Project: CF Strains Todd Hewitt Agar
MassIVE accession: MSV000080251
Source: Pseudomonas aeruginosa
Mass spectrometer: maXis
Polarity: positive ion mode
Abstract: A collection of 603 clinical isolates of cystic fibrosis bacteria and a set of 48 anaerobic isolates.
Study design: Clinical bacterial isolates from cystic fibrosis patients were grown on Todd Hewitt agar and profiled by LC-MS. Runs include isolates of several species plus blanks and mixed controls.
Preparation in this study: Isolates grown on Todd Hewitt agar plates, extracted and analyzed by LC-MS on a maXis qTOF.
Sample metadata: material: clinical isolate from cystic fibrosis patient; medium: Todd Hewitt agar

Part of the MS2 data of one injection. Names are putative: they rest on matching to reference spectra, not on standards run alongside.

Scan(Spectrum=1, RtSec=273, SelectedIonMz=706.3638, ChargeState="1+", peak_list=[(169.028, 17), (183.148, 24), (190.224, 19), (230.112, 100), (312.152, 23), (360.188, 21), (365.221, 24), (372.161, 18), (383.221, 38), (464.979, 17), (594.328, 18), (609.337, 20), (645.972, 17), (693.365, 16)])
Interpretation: Formula C43H48FN3O5 ([M+H]+), rings plus double bonds: 21. No structure assigned.
Assigned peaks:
183.148 C10H19N2O+
609.337 C40H46FO4+

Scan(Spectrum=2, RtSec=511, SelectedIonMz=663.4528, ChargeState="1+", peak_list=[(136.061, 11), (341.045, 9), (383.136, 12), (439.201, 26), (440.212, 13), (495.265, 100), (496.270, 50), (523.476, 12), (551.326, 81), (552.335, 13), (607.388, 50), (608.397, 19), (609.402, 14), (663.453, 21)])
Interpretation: C42H63O4P, [M+H]+: Tris(2,4-di-tert-butylphenyl)phosphate or an isomer (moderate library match). CC(C)(C)c1ccc(OP(=O)(Oc2ccc(C(C)(C)C)cc2C(C)(C)C)Oc2ccc(C(C)(C)C)cc2C(C)(C)C)c(C(C)(C)C)c1.
Assigned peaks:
439.201 C26H32O4P+
495.265 C30H40O4P+
551.326 C34H48O4P+
607.388 C38H56O4P+
609.402 C38H58O4P+
663.453 C42H64O4P+ (precursor)

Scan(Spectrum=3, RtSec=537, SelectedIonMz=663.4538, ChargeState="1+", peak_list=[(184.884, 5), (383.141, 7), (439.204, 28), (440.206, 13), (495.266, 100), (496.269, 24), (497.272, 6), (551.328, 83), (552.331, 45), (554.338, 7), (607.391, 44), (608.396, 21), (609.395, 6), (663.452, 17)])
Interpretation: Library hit: Tris(2,4-di-tert-butylphenyl)phosphate; C42H63O4P; [M+H]+; CC(C)(C)c1ccc(OP(=O)(Oc2ccc(C(C)(C)C)cc2C(C)(C)C)Oc2ccc(C(C)(C)C)cc2C(C)(C)C)c(C(C)(C)C)c1. Belongs to Organic acids and derivatives / Organic phosphoric acids and derivatives.
Assigned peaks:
383.141 C22H24O4P+
439.204 C26H32O4P+
495.266 C30H40O4P+
551.328 C34H48O4P+
607.391 C38H56O4P+
663.452 C42H64O4P+ (precursor)
